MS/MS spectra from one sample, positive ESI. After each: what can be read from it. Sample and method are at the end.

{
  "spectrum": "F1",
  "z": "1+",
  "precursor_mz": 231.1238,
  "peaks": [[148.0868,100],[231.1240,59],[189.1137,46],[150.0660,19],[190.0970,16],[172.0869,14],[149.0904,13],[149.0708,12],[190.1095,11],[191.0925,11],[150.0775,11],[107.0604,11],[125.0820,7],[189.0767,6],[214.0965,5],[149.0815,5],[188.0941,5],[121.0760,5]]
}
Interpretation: Likely formula C12H14N4O ([M+H]+, ion C12H15N4O+). (p = 0.74). tR 11.7 min.
Annotated peaks: 231.1240 C12H15N4O+ precursor; 214.0965 C12H12N3O+ (NH3 lost); 191.0925 C9H11N4O+ (C3H4 lost); 190.1095 C11H14N2O+•; 190.0970 C10H12N3O+ (C2H3N lost); 189.1137 C10H13N4+ (C2H2O lost); 189.0767 C9H9N4O+ (C3H6 lost); 172.0869 C10H10N3+ (C2H5NO lost); 150.0660 C7H8N3O+ (C5H7N lost); 149.0815 C7H9N4+ (C5H6O lost); 149.0708 C8H9N2O+ (C4H6N2 lost); 148.0868 C8H10N3+ (C4H5NO lost); 125.0820 C5H9N4+ (C7H6O lost); 121.0760 C7H9N2+ (C5H6N2O lost); 107.0604 C6H7N2+ (C6H8N2O lost)

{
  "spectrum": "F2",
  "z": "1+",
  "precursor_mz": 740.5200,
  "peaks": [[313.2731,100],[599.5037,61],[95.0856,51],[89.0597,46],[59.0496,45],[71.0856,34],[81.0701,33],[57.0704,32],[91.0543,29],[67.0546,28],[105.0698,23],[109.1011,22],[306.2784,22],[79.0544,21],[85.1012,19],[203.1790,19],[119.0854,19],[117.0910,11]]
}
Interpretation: PE 36:4, C41H74NO8P, [M+H]+; phosphatidylethanolamine by its class-specific fragments. tR 11.8 min.
Annotated peaks: 599.5037 C39H67O4+ (C2H8NO4P lost); 313.2731 C19H37O3+; 306.2784 C20H36NO+; 203.1790 C15H23+; 119.0854 C9H11+; 117.0910 C6H13O2+; 109.1011 C8H13+; 105.0698 C8H9+; 95.0856 C7H11+; 91.0543 C7H7+; 85.1012 C6H13+; 81.0701 C6H9+; 79.0544 C6H7+; 71.0856 C5H11+; 67.0546 C5H7+; 59.0496 C3H7O+; 57.0704 C4H9+

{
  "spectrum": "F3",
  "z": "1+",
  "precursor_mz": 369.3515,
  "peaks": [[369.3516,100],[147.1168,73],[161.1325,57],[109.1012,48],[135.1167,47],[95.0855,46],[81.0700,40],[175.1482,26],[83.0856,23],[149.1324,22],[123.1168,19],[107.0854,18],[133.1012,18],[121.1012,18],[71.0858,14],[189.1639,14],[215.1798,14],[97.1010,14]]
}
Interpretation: The ion is C27H45+. Class: Steroids and steroid derivatives. (p = 1.00). tR 10.1 min.
Annotated peaks: 369.3516 C27H45+ precursor; 215.1798 C16H23+ (C11H22 lost); 189.1639 C14H21+ (C13H24 lost); 175.1482 C13H19+ (C14H26 lost); 161.1325 C12H17+; 149.1324 C11H17+; 147.1168 C11H15+; 135.1167 C10H15+; 133.1012 C10H13+; 123.1168 C9H15+; 121.1012 C9H13+; 109.1012 C8H13+; 107.0854 C8H11+; 97.1010 C7H13+; 95.0855 C7H11+; 83.0856 C6H11+; 81.0700 C6H9+; 71.0858 C5H11+

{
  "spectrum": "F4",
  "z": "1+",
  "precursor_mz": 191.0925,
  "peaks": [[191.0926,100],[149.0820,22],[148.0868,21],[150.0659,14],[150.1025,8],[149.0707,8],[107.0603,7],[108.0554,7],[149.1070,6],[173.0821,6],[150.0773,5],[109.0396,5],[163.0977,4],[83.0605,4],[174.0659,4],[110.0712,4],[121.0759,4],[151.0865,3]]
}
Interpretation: The ion is C9H11N4O+. (p = 0.99). tR 11.7 min.
Annotated peaks: 191.0926 C9H11N4O+ precursor; 174.0659 C9H8N3O+ (NH3 lost); 173.0821 C9H9N4+ (H2O lost); 163.0977 C8H11N4+ (CO lost); 151.0865 C8H11N2O+ (CN2 lost); 150.0659 C7H8N3O+ (C2H3N lost); 149.0820 C7H9N4+ (C2H2O lost); 149.0707 C8H9N2O+ (CH2N2 lost); 148.0868 C8H10N3+ (HNCO lost); 121.0759 C7H9N2+ (C2H2N2O lost); 110.0712 C5H8N3+ (C4H3NO lost); 109.0396 C5H5N2O+ (C4H6N2 lost); 108.0554 C5H6N3+ (C4H5NO lost); 107.0603 C6H7N2+ (C3H4N2O lost); 83.0605 C4H7N2+ (C5H4N2O lost)

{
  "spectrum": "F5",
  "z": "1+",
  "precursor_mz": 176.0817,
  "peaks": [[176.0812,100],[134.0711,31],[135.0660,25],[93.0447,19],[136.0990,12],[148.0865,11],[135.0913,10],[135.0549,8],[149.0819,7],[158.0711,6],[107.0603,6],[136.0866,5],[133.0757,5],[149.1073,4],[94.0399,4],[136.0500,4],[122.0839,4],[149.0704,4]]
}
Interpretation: The ion is C9H10N3O+. (p = 0.99). tR 11.7 min.
Annotated peaks: 176.0812 C9H10N3O+ precursor; 158.0711 C9H8N3+ (H2O lost); 149.0704 C8H9N2O+ (HCN lost); 148.0865 C8H10N3+ (CO lost); 136.0500 C6H6N3O+ (C3H4 lost); 135.0549 C7H7N2O+ (C2H3N lost); 134.0711 C7H8N3+ (C2H2O lost); 133.0757 C8H9N2+ (HNCO lost); 122.0839 C7H10N2+•; 107.0603 C6H7N2+ (C3H3NO lost); 94.0399 C4H4N3+ (C5H6O lost); 93.0447 C5H5N2+ (C4H5NO lost)

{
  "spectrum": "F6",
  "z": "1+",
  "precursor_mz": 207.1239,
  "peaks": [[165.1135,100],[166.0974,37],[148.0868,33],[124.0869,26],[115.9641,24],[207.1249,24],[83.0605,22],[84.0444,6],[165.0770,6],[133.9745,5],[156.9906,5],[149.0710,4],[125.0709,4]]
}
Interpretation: The ion is C10H15N4O+. (p = 0.95). tR 11.7 min.
Annotated peaks: 207.1249 C10H15N4O+ precursor; 166.0974 C8H12N3O+ (C2H3N lost); 165.1135 C8H13N4+ (C2H2O lost); 165.0770 C7H9N4O+ (C3H6 lost); 149.0710 C8H9N2O+ (C2H6N2 lost); 148.0868 C8H10N3+ (C2H5NO lost); 125.0709 C6H9N2O+ (C4H6N2 lost); 124.0869 C6H10N3+ (C4H5NO lost); 84.0444 C4H6NO+ (C6H9N3 lost); 83.0605 C4H7N2+ (C6H8N2O lost)

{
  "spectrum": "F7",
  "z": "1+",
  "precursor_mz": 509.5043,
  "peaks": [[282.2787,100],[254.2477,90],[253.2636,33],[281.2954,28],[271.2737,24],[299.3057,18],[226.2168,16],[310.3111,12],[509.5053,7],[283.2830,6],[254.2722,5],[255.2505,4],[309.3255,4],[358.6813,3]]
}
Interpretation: Likely formula C32H64N2O2 ([M+H]+, ion C32H65N2O2+). Class: Fatty Acyls. (p = 0.94). tR 10.3 min.
Annotated peaks: 509.5053 C32H65N2O2+ precursor; 310.3111 C20H40NO+ (C12H25NO lost); 309.3255 C20H41N2+; 299.3057 C18H39N2O+; 282.2787 C18H36NO+; 281.2954 C18H37N2+; 271.2737 C16H35N2O+; 254.2477 C16H32NO+; 253.2636 C16H33N2+; 226.2168 C14H28NO+
Ranked candidates for C32H64N2O2 [M+H]+: N-[2-(tetradecanoylamino)ethyl]hexadecanamide, CCCCCCCCCCCCCCCC(=O)NCCNC(=O)CCCCCCCCCCCCC 0.50; not listed 0.50

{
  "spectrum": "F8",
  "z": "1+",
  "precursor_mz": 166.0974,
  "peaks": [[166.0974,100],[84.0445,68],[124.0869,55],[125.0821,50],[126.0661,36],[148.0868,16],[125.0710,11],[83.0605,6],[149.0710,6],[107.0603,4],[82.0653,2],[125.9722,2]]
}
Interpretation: The ion is C8H12N3O+. (p = 1.00). tR 11.7 min.
Annotated peaks: 166.0974 C8H12N3O+ precursor; 149.0710 C8H9N2O+ (NH3 lost); 148.0868 C8H10N3+ (H2O lost); 126.0661 C5H8N3O+ (C3H4 lost); 125.0710 C6H9N2O+ (C2H3N lost); 124.0869 C6H10N3+ (C2H2O lost); 107.0603 C6H7N2+ (C2H5NO lost); 84.0445 C4H6NO+ (C4H6N2 lost); 83.0605 C4H7N2+ (C4H5NO lost)

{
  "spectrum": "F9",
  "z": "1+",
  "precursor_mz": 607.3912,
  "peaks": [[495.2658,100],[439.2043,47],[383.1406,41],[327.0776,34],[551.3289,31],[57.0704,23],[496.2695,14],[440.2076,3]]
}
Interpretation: Likely formula C38H55O4P ([M+H]+, ion C38H56O4P+). Class: Organic phosphoric acids and derivatives. (p = 0.97). tR 10.7 min.
Annotated peaks: 551.3289 C34H48O4P+ (C4H8 lost); 495.2658 C30H40O4P+ (C8H16 lost); 439.2043 C26H32O4P+ (C12H24 lost); 383.1406 C22H24O4P+; 327.0776 C18H16O4P+; 57.0704 C4H9+
Ranked candidates for C38H55O4P [M+H]+: CC(C)(C)c1ccc(OP(=O)(Oc2ccc(C(C)(C)C)cc2C(C)(C)C)Oc2ccc(C(C)(C)C)cc2C(C)(C)C)cc1 (in silico) 0.15; (2-tert-butylphenyl) bis(2,4-ditert-butylphenyl) phosphate, CC(C)(C)c1ccc(OP(=O)(Oc2ccccc2C(C)(C)C)Oc2ccc(C(C)(C)C)cc2C(C)(C)C)c(C(C)(C)C)c1 0.14; not listed 0.71

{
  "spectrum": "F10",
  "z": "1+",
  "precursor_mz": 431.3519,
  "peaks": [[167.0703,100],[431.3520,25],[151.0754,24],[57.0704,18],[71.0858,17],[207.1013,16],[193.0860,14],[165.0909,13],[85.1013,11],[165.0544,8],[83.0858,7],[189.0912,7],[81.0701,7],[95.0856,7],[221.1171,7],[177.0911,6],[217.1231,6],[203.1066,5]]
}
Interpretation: The ion is C28H47O3+. (p = 0.99). tR 9.8 min.
Annotated peaks: 431.3520 C28H47O3+ precursor; 221.1171 C13H17O3+; 217.1231 C14H17O2+; 207.1013 C12H15O3+; 203.1066 C13H15O2+; 193.0860 C11H13O3+; 189.0912 C12H13O2+; 177.0911 C11H13O2+; 167.0703 C9H11O3+; 165.0909 C10H13O2+; 165.0544 C9H9O3+; 151.0754 C9H11O2+; 95.0856 C7H11+; 85.1013 C6H13+; 83.0858 C6H11+; 81.0701 C6H9+; 71.0858 C5H11+; 57.0704 C4H9+

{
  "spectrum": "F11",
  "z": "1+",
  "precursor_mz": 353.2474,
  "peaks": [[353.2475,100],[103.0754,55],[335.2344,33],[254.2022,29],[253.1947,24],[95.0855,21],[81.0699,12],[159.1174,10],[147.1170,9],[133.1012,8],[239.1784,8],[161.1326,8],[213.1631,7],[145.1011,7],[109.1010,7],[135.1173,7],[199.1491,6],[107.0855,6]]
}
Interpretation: The ion is C24H33O2+. Class: Steroids and steroid derivatives. (p = 0.99). tR 10.1 min.
Annotated peaks: 353.2475 C24H33O2+ precursor; 254.2022 C19H26+•; 253.1947 C19H25+ (C5H8O2 lost); 213.1631 C16H21+ (C8H12O2 lost); 199.1491 C15H19+ (C9H14O2 lost); 161.1326 C12H17+ (C12H16O2 lost); 159.1174 C12H15+ (C12H18O2 lost); 147.1170 C11H15+; 145.1011 C11H13+; 135.1173 C10H15+; 133.1012 C10H13+; 109.1010 C8H13+; 107.0855 C8H11+; 103.0754 C5H11O2+; 95.0855 C7H11+; 81.0699 C6H9+
Ranked candidates: CC(C=CC(=O)O)C1C=CC2C3C(O)CC4CC(O)CCC4(C)C3CCC12C as [M+H-2H2O]+ (in silico) 0.18; 3beta-Hydroxychola-5,16,22-trien-24-oic Acid, CC(C=CC(=O)O)C1=CCC2C3CC=C4CC(O)CCC4(C)C3CCC12C as [M+H-H2O]+ 0.03; not listed 0.79

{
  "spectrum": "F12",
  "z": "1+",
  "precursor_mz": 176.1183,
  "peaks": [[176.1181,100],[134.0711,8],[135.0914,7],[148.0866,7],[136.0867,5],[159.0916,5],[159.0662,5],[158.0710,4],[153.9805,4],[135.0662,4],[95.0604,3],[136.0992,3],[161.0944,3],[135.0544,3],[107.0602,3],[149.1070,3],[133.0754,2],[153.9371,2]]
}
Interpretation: The ion is C10H14N3+. (p = 0.99). tR 11.8 min.
Annotated peaks: 176.1181 C10H14N3+ precursor; 161.0944 C9H11N3+•; 159.0916 C10H11N2+ (NH3 lost); 149.1070 C9H13N2+ (HCN lost); 148.0866 C8H10N3+ (C2H4 lost); 136.0992 C8H12N2+•; 136.0867 C7H10N3+ (C3H4 lost); 135.0914 C8H11N2+ (C2H3N lost); 134.0711 C7H8N3+ (C3H6 lost); 133.0754 C8H9N2+ (C2H5N lost); 107.0602 C6H7N2+ (C4H7N lost); 95.0604 C5H7N2+ (C5H7N lost)

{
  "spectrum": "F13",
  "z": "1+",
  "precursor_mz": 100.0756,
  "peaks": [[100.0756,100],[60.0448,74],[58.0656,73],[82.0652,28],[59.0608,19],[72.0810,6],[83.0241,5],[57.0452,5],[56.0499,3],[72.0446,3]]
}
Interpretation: The ion is C5H10NO+. (p = 1.00). tR 11.7 min.
Annotated peaks: 100.0756 C5H10NO+ precursor; 82.0652 C5H8N+ (H2O lost); 72.0810 C4H10N+ (CO lost); 60.0448 C2H6NO+ (C3H4 lost); 58.0656 C3H8N+ (C2H2O lost); 56.0499 C3H6N+ (C2H4O lost)

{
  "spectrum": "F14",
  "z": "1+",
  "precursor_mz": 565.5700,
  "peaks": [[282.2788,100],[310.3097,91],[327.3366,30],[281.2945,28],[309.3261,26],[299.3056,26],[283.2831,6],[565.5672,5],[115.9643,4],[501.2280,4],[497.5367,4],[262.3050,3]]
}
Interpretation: No annotation. tR 10.1 min.

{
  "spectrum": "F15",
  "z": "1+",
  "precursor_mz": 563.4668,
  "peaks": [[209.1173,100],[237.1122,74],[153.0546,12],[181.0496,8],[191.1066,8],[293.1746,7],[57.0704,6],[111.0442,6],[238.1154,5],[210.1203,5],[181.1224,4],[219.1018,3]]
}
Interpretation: The ion is C35H63O5+. (p = 0.98). tR 10.4 min.
Annotated peaks: 293.1746 C17H25O4+; 237.1122 C13H17O4+; 209.1173 C12H17O3+; 191.1066 C12H15O2+; 181.0496 C9H9O4+; 153.0546 C8H9O3+; 111.0442 C6H7O2+; 57.0704 C4H9+

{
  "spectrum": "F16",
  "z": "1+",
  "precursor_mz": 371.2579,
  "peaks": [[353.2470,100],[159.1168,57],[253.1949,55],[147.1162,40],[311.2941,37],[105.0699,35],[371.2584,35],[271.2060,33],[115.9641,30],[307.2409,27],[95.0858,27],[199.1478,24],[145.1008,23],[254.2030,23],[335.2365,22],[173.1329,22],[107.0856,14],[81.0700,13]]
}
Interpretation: The ion is C24H35O3+. Class: Steroids and steroid derivatives. (p = 1.00). tR 10.1 min.
Annotated peaks: 371.2584 C24H35O3+ precursor; 353.2470 C24H33O2+ (H2O lost); 335.2365 C24H31O+ (2 H2O lost); 307.2409 C23H31+ (CH2O2 + H2O lost); 271.2060 C19H27O+ (C5H8O2 lost); 254.2030 C19H26+•; 253.1949 C19H25+ (C5H10O3 lost); 199.1478 C15H19+ (C9H16O3 lost); 173.1329 C13H17+ (C11H18O3 lost); 159.1168 C12H15+; 147.1162 C11H15+; 145.1008 C11H13+; 107.0856 C8H11+; 105.0699 C8H9+; 95.0858 C7H11+; 81.0700 C6H9+

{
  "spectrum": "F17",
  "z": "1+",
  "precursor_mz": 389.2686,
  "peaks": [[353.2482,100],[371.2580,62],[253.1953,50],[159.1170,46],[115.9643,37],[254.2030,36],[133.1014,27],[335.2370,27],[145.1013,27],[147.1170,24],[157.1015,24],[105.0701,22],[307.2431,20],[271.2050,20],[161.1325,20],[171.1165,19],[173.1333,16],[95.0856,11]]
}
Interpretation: The ion is C24H37O4+. Class: Steroids and steroid derivatives. (p = 1.00). tR 10.1 min.
Annotated peaks: 371.2580 C24H35O3+ (H2O lost); 353.2482 C24H33O2+ (2 H2O lost); 335.2370 C24H31O+ (3 H2O lost); 307.2431 C23H31+ (CH6O4 lost); 271.2050 C19H27O+ (C5H10O3 lost); 254.2030 C19H26+•; 253.1953 C19H25+ (C5H12O4 lost); 173.1333 C13H17+; 171.1165 C13H15+; 161.1325 C12H17+; 159.1170 C12H15+; 157.1015 C12H13+; 147.1170 C11H15+; 145.1013 C11H13+; 133.1014 C10H13+; 105.0701 C8H9+; 95.0856 C7H11+

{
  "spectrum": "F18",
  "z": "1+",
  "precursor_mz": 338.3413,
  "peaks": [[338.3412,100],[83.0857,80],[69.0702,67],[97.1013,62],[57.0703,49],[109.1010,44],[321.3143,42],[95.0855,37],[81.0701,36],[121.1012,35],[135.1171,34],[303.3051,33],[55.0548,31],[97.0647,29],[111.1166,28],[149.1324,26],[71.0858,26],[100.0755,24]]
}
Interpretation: Lipid FA 22:1 amide (C22H43NO, [M+H]+), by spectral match. Belongs to fatty acid amide. tR 9.8 min.
Annotated peaks: 338.3412 C22H44NO+ precursor; 321.3143 C22H41O+ (NH3 lost); 303.3051 C22H39+ (H2O + NH3 lost); 149.1324 C11H17+ (C11H27NO lost); 135.1171 C10H15+; 121.1012 C9H13+; 111.1166 C8H15+; 109.1010 C8H13+; 100.0755 C5H10NO+; 97.1013 C7H13+; 97.0647 C6H9O+; 95.0855 C7H11+; 83.0857 C6H11+; 81.0701 C6H9+; 71.0858 C5H11+; 69.0702 C5H9+; 57.0703 C4H9+; 55.0548 C4H7+

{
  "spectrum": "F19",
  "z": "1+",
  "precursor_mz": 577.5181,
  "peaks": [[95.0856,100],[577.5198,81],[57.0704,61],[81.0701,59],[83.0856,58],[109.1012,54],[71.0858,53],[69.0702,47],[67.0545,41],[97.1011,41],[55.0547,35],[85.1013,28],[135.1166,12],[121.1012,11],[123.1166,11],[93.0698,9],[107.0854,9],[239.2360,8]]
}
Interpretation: Ion formula probably C37H69O4+. tR 10.2 min.
Annotated peaks: 577.5198 C37H69O4+ precursor; 239.2360 C16H31O+; 135.1166 C10H15+; 123.1166 C9H15+; 121.1012 C9H13+; 109.1012 C8H13+; 107.0854 C8H11+; 97.1011 C7H13+; 95.0856 C7H11+; 93.0698 C7H9+; 85.1013 C6H13+; 83.0856 C6H11+; 81.0701 C6H9+; 71.0858 C5H11+; 69.0702 C5H9+; 67.0545 C5H7+; 57.0704 C4H9+; 55.0547 C4H7+

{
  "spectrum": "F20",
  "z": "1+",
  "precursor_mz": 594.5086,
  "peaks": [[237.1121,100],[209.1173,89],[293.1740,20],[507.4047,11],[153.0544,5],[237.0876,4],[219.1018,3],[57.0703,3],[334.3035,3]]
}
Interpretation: Ion C36H68NO5+; neutral C36H64O5, RDBE 5; structure open. tR 10.4 min.
Annotated peaks: 507.4047 C31H55O5+ (C5H13N lost); 293.1740 C17H25O4+; 237.1121 C13H17O4+; 209.1173 C12H17O3+; 153.0544 C8H9O3+

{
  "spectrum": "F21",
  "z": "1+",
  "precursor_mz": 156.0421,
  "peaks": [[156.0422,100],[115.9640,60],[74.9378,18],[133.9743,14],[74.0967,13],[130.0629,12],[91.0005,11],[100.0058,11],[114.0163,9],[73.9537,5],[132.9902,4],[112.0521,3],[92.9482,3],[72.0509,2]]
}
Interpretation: No confident match or formula. tR 11.2 min.

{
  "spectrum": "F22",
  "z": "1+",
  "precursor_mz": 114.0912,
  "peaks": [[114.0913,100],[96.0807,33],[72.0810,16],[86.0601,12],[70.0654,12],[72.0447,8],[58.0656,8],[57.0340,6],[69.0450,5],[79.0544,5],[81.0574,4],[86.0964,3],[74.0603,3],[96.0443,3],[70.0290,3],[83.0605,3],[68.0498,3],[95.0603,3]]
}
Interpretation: The ion is C6H12NO+. (p = 1.00). tR 11.7 min.
Annotated peaks: 114.0913 C6H12NO+ precursor; 96.0807 C6H10N+ (H2O lost); 86.0964 C5H12N+ (CO lost); 86.0601 C4H8NO+ (C2H4 lost); 79.0544 C6H7+ (H2O + NH3 lost); 74.0603 C3H8NO+ (C3H4 lost); 72.0810 C4H10N+ (C2H2O lost); 72.0447 C3H6NO+ (C3H6 lost); 70.0654 C4H8N+ (C2H4O lost); 70.0290 C3H4NO+ (C3H8 lost); 68.0498 C4H6N+ (C2H6O lost); 58.0656 C3H8N+ (C3H4O lost); 57.0340 C3H5O+ (C3H7N lost)

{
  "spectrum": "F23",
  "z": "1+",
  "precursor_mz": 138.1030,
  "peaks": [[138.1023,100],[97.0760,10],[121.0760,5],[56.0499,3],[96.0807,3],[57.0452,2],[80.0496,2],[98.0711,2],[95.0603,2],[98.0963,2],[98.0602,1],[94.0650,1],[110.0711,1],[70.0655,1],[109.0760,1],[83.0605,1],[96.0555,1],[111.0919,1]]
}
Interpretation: The ion is C7H12N3+. (p = 1.00). tR 11.8 min.
Annotated peaks: 138.1023 C7H12N3+ precursor; 121.0760 C7H9N2+ (NH3 lost); 111.0919 C6H11N2+ (HCN lost); 110.0711 C5H8N3+ (C2H4 lost); 109.0760 C6H9N2+ (CH3N lost); 98.0963 C6H12N+ (CN2 lost); 98.0711 C4H8N3+ (C3H4 lost); 97.0760 C5H9N2+ (C2H3N lost); 96.0807 C6H10N+ (CH2N2 lost); 96.0555 C4H6N3+ (C3H6 lost); 95.0603 C5H7N2+ (C2H5N lost); 94.0650 C6H8N+ (CH4N2 lost); 83.0605 C4H7N2+ (C3H5N lost); 80.0496 C5H6N+ (C2H6N2 lost); 70.0655 C4H8N+ (C3H4N2 lost); 57.0452 C2H5N2+ (C5H7N lost); 56.0499 C3H6N+ (C4H6N2 lost)

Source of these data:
Sample origin: Mus musculus
Acquired on: Q Exactive
Study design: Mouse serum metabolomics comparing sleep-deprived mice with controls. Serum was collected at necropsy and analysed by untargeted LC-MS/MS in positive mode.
Treatment: control (no sleep deprivation)
Health: healthy
Method: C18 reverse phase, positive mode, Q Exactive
Strain: C57BL/6N
Extract: methanol-water (4:1)
Material: serum
Data set: ONR Primary - plasma
